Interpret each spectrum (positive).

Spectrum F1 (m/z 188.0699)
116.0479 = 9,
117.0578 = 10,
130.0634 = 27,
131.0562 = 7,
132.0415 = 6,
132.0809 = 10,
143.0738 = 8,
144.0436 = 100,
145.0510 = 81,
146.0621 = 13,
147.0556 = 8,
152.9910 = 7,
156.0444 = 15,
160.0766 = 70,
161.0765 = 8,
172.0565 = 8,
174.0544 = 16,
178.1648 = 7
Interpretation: The ion is C11H10NO2+. RT = 234 s.
Peaks:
  174.0544 = C10H8NO2+ loss of CH2
  160.0766 = C10H10NO+ loss of CO
  156.0444 = C10H6NO+ loss of CH4O
  144.0436 = C9H6NO+ loss of C2H4O
  132.0809 = C9H10N+ loss of C2O2
  130.0634 = C9H8N+ loss of C2H2O2
  116.0479 = C8H6N+ loss of C3H4O2

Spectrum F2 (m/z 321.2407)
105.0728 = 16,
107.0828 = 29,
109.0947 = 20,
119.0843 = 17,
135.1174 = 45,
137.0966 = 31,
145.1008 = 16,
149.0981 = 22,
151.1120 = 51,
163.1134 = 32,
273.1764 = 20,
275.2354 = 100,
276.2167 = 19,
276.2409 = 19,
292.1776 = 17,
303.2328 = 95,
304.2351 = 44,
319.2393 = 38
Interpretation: The ion is C20H33O3+. RT = 252 s.
Peaks:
  303.2328 = C20H31O2+ loss of H2O
  275.2354 = C19H31O+ loss of CH2O2
  151.1120 = C10H15O+
  145.1008 = C11H13+
  137.0966 = C9H13O+
  135.1174 = C10H15+
  119.0843 = C9H11+

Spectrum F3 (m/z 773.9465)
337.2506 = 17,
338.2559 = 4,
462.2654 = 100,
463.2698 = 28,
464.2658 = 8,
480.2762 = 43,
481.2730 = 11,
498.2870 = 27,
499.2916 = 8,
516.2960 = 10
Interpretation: Unassigned. RT = 258 s

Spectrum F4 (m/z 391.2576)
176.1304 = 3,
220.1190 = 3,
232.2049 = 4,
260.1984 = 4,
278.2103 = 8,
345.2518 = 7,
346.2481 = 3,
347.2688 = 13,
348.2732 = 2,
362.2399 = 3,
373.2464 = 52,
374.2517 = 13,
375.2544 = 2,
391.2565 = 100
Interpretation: C22H35N2O4+; most likely C22H34N2O4 as [M+H]+. No structure assigned. RT = 271 s.
Peaks:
  373.2464 = C22H33N2O3+ loss of H2O
  347.2688 = C21H35N2O2+ loss of CO2
  345.2518 = C21H33N2O2+ loss of CH2O2
  278.2103 = C17H28NO2+
  260.1984 = C17H26NO+
  232.2049 = C16H26N+

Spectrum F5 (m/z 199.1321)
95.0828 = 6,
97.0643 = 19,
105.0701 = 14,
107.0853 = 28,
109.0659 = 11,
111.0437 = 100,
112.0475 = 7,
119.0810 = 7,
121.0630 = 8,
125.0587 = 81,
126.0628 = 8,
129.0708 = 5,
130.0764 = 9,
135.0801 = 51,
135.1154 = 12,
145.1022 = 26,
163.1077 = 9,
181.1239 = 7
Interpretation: C11H19O3+; most likely C11H18O3 as [M+H]+. No structure assigned. RT = 273 s.
Peaks:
  135.1154 = C10H15+ loss of CH2O2 + H2O
  135.0801 = C9H11O+ loss of C2H8O2
  129.0708 = C10H9+ loss of CH10O3
  125.0587 = C7H9O2+ loss of C4H10O
  121.0630 = C8H9O+ loss of C3H10O2
  111.0437 = C6H7O2+ loss of C5H12O
  109.0659 = C7H9O+ loss of C4H10O2
  107.0853 = C8H11+ loss of C3H8O3
  105.0701 = C8H9+ loss of C3H10O3
  97.0643 = C6H9O+

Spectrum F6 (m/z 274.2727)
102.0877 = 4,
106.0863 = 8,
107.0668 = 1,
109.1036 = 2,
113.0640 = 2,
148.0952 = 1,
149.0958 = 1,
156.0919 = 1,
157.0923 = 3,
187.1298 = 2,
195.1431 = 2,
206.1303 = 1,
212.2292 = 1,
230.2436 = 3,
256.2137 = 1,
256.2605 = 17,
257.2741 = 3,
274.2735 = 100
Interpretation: The ion is C16H36NO2+. RT = 284 s.
Structure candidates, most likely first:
  Palmitic acid, CCCCCCCCCCCCCCCC(=O)O as [M+NH4]+, p=0.10
  Lauryldiethanolamine, CCCCCCCCCCCCN(CCO)CCO as [M+H]+, p=0.08
  something else, p=0.82
Peaks:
  274.2735 = C16H36NO2+ (precursor)
  256.2605 = C16H34NO+ loss of H2O
  106.0863 = C4H12NO2+

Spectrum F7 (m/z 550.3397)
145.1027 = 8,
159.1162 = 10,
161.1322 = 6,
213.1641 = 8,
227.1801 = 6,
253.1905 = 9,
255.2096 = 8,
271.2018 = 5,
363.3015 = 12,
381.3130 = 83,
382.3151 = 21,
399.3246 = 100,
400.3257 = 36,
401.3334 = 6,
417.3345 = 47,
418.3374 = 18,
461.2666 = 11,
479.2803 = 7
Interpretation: The ion is C27H52NO8S+. Class: Steroids and steroid derivatives. RT = 292 s.
Peaks:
  479.2803 = C27H43O5S+ loss of H9NO3
  461.2666 = C27H41O4S+ loss of H11NO4
  417.3345 = C24H49O3S+
  399.3246 = C24H47O2S+
  255.2096 = C19H27+
  213.1641 = C16H21+
  161.1322 = C12H17+
  159.1162 = C12H15+
  145.1027 = C8H17S+

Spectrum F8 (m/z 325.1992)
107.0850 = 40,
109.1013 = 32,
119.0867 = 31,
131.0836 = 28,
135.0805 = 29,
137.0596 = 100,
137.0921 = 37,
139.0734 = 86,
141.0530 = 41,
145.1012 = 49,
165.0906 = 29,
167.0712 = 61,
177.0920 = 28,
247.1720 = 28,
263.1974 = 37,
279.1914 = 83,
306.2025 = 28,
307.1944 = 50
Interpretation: The ion is C18H29O5+. RT = 294 s.
Peaks:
  263.1974 = C17H27O2+ loss of CH2O3
  177.0920 = C11H13O2+
  167.0712 = C9H11O3+
  165.0906 = C10H13O2+
  145.1012 = C11H13+
  141.0530 = C7H9O3+
  139.0734 = C8H11O2+
  137.0596 = C8H9O2+
  135.0805 = C9H11O+
  131.0836 = C10H11+
  109.1013 = C8H13+
  107.0850 = C8H11+

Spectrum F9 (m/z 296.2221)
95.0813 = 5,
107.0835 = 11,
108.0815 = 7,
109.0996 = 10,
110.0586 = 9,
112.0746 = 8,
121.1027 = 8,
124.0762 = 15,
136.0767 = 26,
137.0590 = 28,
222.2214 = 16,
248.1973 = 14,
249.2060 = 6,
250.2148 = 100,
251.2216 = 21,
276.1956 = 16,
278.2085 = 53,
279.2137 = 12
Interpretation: C17H30NO3+; most likely C17H29NO3 as [M+H]+. No structure assigned. RT = 304 s.
Peaks:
  278.2085 = C17H28NO2+ loss of H2O
  250.2148 = C16H28NO+ loss of CH2O2
  222.2214 = C15H28N+ loss of C2H2O3
  137.0590 = C8H9O2+
  136.0767 = C8H10NO+
  124.0762 = C7H10NO+
  112.0746 = C6H10NO+
  110.0586 = C6H8NO+
  109.0996 = C8H13+
  108.0815 = C7H10N+

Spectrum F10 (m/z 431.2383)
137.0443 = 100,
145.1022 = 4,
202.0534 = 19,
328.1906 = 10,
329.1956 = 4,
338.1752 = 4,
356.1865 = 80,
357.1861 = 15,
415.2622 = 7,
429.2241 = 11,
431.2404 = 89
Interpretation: Unknown. RT = 309 s

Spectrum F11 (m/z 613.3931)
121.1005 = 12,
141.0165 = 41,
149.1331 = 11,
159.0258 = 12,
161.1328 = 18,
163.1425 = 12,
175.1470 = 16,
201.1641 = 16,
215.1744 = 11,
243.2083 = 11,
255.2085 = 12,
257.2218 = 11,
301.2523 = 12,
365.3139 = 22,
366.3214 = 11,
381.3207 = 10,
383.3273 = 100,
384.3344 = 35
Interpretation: C33H57O10+; most likely C33H56O10 as [M+H]+. No structure assigned. Class: Steroids and steroid derivatives. RT = 309 s.
Peaks:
  383.3273 = C27H43O+
  301.2523 = C21H33O+
  255.2085 = C19H27+
  243.2083 = C18H27+
  201.1641 = C15H21+
  175.1470 = C13H19+
  161.1328 = C12H17+
  149.1331 = C11H17+
  141.0165 = C6H5O4+
  121.1005 = C9H13+

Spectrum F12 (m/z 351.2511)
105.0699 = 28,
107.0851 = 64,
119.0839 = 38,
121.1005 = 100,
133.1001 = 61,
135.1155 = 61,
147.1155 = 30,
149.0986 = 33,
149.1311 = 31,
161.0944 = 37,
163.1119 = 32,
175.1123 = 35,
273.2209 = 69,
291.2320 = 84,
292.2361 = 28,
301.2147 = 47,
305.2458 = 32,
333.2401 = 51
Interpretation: C21H35O4+; most likely C21H34O4 as [M+H]+. No structure assigned. RT = 320 s.
Structure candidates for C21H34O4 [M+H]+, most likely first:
  C=C1CCC2C(C)(C(=O)OC)CCCC2(C)C1CCC(C)CC(=O)O, p=0.25
  something else, p=0.75
Peaks:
  333.2401 = C21H33O3+ loss of H2O
  305.2458 = C20H33O2+ loss of CH2O2
  301.2147 = C20H29O2+ loss of CH6O2
  291.2320 = C19H31O2+ loss of C2H4O2
  273.2209 = C19H29O+ loss of C2H6O3
  175.1123 = C12H15O+
  163.1119 = C11H15O+
  161.0944 = C11H13O+
  149.1311 = C11H17+
  147.1155 = C11H15+
  135.1155 = C10H15+
  133.1001 = C10H13+
  121.1005 = C9H13+
  119.0839 = C9H11+
  107.0851 = C8H11+
  105.0699 = C8H9+

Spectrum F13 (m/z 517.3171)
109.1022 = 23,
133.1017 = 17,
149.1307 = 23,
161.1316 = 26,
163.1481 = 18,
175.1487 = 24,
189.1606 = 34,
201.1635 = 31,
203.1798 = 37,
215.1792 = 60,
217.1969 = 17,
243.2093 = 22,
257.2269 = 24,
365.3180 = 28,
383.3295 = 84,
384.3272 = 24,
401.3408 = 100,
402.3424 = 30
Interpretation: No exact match. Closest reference: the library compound, CC(CCCC(C)(O)COS(=O)(=O)O)C1CCC2C3C(O)CC4CC(O)CCC4(C)C3CC(O)C12C ([M+H-H2O]+ 515.3037), shifted by +2.0157 (+H2). Ion formula C27H49O7S+. Likely change: two more hydrogens (a reduced form). The link is tentative. RT = 322 s.
Peaks:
  401.3408 = C24H49O2S+
  383.3295 = C24H47OS+
  243.2093 = C18H27+
  217.1969 = C13H29S+
  215.1792 = C16H23+
  203.1798 = C15H23+
  201.1635 = C15H21+
  175.1487 = C13H19+
  163.1481 = C12H19+
  161.1316 = C12H17+
  149.1307 = C11H17+
  133.1017 = C10H13+
  109.1022 = C8H13+

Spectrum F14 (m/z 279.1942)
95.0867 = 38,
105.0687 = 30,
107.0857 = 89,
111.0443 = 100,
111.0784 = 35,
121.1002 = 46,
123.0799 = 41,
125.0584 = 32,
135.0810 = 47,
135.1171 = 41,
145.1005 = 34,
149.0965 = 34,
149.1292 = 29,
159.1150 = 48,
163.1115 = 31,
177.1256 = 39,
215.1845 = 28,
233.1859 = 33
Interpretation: The ion is C17H27O3+. RT = 328 s.
Peaks:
  177.1256 = C12H17O+
  163.1115 = C11H15O+
  159.1150 = C12H15+
  149.0965 = C10H13O+
  145.1005 = C11H13+
  135.1171 = C10H15+
  135.0810 = C9H11O+
  125.0584 = C7H9O2+
  123.0799 = C8H11O+
  121.1002 = C9H13+
  111.0443 = C6H7O2+
  107.0857 = C8H11+
  105.0687 = C8H9+

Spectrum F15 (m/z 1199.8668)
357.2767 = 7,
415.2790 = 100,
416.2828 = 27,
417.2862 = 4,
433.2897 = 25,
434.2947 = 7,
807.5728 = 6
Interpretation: Unassigned. RT = 335 s

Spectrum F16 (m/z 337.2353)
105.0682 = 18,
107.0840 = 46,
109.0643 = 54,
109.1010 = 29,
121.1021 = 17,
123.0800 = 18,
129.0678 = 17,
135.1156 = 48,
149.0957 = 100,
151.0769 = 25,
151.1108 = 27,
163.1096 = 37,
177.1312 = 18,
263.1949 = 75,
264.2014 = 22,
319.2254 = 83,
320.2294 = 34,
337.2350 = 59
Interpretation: The ion is C20H33O4+. RT = 342 s.
Peaks:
  337.2350 = C20H33O4+ (precursor)
  319.2254 = C20H31O3+ loss of H2O
  163.1096 = C11H15O+
  151.1108 = C10H15O+
  149.0957 = C10H13O+
  135.1156 = C10H15+
  123.0800 = C8H11O+
  121.1021 = C9H13+
  109.1010 = C8H13+
  109.0643 = C7H9O+
  107.0840 = C8H11+
  105.0682 = C8H9+

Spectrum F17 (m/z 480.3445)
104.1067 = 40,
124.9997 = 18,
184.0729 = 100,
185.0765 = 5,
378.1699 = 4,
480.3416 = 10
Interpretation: C24H51NO6P+; most likely C24H50NO6P as [M+H]+. No structure assigned. Class: Glycerophospholipids. RT = 343 s.
Peaks:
  480.3416 = C24H51NO6P+ (precursor)
  184.0729 = C5H15NO4P+
  124.9997 = C2H6O4P+
  104.1067 = C5H14NO+

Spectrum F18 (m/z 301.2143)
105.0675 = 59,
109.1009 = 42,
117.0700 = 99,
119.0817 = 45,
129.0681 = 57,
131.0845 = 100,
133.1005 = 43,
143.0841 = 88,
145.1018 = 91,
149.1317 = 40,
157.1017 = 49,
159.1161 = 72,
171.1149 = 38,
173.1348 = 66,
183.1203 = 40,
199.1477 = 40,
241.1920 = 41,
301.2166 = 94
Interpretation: The ion is C20H29O2+. RT = 350 s.
Peaks:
  301.2166 = C20H29O2+ (precursor)
  241.1920 = C18H25+ loss of C2H4O2
  199.1477 = C15H19+
  171.1149 = C13H15+
  159.1161 = C12H15+
  157.1017 = C12H13+
  149.1317 = C11H17+
  145.1018 = C11H13+
  143.0841 = C11H11+
  133.1005 = C10H13+
  131.0845 = C10H11+
  129.0681 = C10H9+
  117.0700 = C9H9+
  109.1009 = C8H13+

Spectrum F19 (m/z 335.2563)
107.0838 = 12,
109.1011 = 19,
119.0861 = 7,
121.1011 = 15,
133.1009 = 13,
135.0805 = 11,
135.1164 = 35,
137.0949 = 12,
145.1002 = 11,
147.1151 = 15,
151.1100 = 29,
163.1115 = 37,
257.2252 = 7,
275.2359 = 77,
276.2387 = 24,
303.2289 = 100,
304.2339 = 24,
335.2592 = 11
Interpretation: C21H35O3+; most likely C21H34O3 as [M+H]+. No structure assigned. RT = 364 s.
Peaks:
  335.2592 = C21H35O3+ (precursor)
  303.2289 = C20H31O2+ loss of CH4O
  275.2359 = C19H31O+ loss of C2H4O2
  257.2252 = C19H29+ loss of C2H6O3
  163.1115 = C11H15O+
  151.1100 = C10H15O+
  147.1151 = C11H15+
  145.1002 = C11H13+
  137.0949 = C9H13O+
  135.1164 = C10H15+
  135.0805 = C9H11O+
  133.1009 = C10H13+
  121.1011 = C9H13+
  119.0861 = C9H11+
  109.1011 = C8H13+
  107.0838 = C8H11+

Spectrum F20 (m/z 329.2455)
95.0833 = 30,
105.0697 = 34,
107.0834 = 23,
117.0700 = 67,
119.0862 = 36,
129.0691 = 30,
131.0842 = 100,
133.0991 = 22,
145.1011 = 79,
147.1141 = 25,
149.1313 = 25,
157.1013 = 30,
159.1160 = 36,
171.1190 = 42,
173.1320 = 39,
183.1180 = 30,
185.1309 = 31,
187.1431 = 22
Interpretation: The ion is C22H33O2+. RT = 380 s.
Peaks:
  185.1309 = C14H17+
  173.1320 = C13H17+
  159.1160 = C12H15+
  157.1013 = C12H13+
  149.1313 = C11H17+
  145.1011 = C11H13+
  131.0842 = C10H11+
  129.0691 = C10H9+
  119.0862 = C9H11+
  117.0700 = C9H9+
  105.0697 = C8H9+

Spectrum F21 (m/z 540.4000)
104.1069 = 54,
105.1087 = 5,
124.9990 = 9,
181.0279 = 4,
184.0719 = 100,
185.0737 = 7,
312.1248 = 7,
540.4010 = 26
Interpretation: C27H59NO7P+; most likely C27H58NO7P as [M+H]+. No structure assigned. Class: Glycerophospholipids. RT = 382 s.
Structure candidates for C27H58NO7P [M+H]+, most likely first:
  CCCCCCCCCCCCCCCCC(COCC(O)COP(=O)([O-])OCC[N+](C)(C)C)OC (in silico), p=0.12
  CCCCCCCCCCCCCCCCCC(O)COCC(O)COP(=O)([O-])OCC[N+](C)(C)C (in silico), p=0.04
  something else, p=0.84
Peaks:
  540.4010 = C27H59NO7P+ (precursor)
  184.0719 = C5H15NO4P+
  124.9990 = C2H6O4P+
  104.1069 = C5H14NO+

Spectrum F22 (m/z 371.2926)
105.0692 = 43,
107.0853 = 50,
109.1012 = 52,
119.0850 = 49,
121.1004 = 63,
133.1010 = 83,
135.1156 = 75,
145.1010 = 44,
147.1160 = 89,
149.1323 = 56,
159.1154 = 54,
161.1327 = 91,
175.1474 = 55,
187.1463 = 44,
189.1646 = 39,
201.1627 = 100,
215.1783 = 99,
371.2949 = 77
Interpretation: The ion is C25H39O2+. Class: Steroids and steroid derivatives. RT = 384 s.
Peaks:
  371.2949 = C25H39O2+ (precursor)
  215.1783 = C16H23+
  201.1627 = C15H21+
  189.1646 = C14H21+
  187.1463 = C14H19+
  175.1474 = C13H19+
  161.1327 = C12H17+
  159.1154 = C12H15+
  149.1323 = C11H17+
  147.1160 = C11H15+
  145.1010 = C11H13+
  135.1156 = C10H15+
  133.1010 = C10H13+
  121.1004 = C9H13+
  119.0850 = C9H11+
  109.1012 = C8H13+
  107.0853 = C8H11+
  105.0692 = C8H9+

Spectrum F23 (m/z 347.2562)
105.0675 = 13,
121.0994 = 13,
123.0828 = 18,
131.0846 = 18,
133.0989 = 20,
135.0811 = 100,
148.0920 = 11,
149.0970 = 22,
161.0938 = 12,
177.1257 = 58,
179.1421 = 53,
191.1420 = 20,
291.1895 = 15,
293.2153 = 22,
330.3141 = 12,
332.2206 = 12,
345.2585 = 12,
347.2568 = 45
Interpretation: The ion is C22H35O3+. RT = 411 s.
Peaks:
  347.2568 = C22H35O3+ (precursor)
  191.1420 = C13H19O+
  179.1421 = C12H19O+
  177.1257 = C12H17O+
  149.0970 = C10H13O+
  135.0811 = C9H11O+
  131.0846 = C10H11+
  121.0994 = C9H13+

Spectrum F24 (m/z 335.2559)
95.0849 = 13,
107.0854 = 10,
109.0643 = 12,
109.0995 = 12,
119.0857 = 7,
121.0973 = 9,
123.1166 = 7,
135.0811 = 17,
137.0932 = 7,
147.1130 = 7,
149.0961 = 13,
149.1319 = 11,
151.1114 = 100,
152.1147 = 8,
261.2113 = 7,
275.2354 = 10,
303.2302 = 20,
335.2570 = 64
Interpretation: The ion is C21H35O3+. RT = 419 s.
Peaks:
  335.2570 = C21H35O3+ (precursor)
  303.2302 = C20H31O2+ loss of CH4O
  275.2354 = C19H31O+ loss of C2H4O2
  151.1114 = C10H15O+
  149.1319 = C11H17+
  149.0961 = C10H13O+
  135.0811 = C9H11O+
  123.1166 = C9H15+
  119.0857 = C9H11+
  109.0995 = C8H13+
  109.0643 = C7H9O+
  107.0854 = C8H11+
  95.0849 = C7H11+

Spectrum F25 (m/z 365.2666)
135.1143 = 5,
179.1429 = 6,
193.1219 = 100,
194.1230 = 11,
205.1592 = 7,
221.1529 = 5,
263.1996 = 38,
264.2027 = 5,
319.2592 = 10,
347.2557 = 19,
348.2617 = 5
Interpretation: The ion is C22H37O4+. Class: Fatty Acyls. RT = 424 s.
Peaks:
  347.2557 = C22H35O3+ loss of H2O
  319.2592 = C21H35O2+ loss of CH2O2
  263.1996 = C17H27O2+
  221.1529 = C14H21O2+
  205.1592 = C14H21O+
  193.1219 = C12H17O2+
  179.1429 = C12H19O+

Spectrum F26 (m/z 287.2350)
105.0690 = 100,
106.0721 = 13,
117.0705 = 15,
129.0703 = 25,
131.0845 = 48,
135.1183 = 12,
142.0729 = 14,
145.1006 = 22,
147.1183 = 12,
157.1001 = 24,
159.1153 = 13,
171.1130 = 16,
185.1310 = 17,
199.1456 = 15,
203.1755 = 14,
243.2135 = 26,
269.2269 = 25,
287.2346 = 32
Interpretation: The ion is C20H31O+. RT = 432 s.
Peaks:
  287.2346 = C20H31O+ (precursor)
  269.2269 = C20H29+ loss of H2O
  199.1456 = C15H19+ loss of C5H12O
  185.1310 = C14H17+
  159.1153 = C12H15+
  157.1001 = C12H13+
  145.1006 = C11H13+
  131.0845 = C10H11+
  129.0703 = C10H9+
  117.0705 = C9H9+
  105.0690 = C8H9+

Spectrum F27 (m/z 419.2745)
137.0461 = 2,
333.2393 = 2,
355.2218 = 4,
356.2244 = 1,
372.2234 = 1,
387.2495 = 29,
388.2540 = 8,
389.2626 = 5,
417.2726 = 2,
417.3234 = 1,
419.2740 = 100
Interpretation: C23H40NaO5+; most likely C23H40O5 as [M+Na]+. No structure assigned. RT = 438 s.
Peaks:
  419.2740 = C23H40NaO5+ (precursor)
  389.2626 = C22H38NaO4+ loss of CH2O
  387.2495 = C22H36NaO4+ loss of CH4O

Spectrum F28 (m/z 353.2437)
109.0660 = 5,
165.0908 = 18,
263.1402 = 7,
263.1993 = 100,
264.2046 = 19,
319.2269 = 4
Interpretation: The ion is C22H34NaO2+. Another ion of the same compound would help confirm this. RT = 445 s.
Peaks:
  165.0908 = C10H13O2+

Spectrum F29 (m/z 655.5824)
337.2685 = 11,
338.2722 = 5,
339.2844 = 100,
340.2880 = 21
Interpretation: The ion is C38H80NaO6+. RT = 447 s.
Peaks:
  339.2844 = C19H40NaO3+

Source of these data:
Source given for the study: animalia
Mass spectrometer: maXis
Preparation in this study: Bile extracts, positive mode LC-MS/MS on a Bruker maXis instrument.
Method: positive mode LC-MS/MS, maXis
Material: intestine
Title: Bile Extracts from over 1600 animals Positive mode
Tags: Bile Acids, Animals, Bile Salts
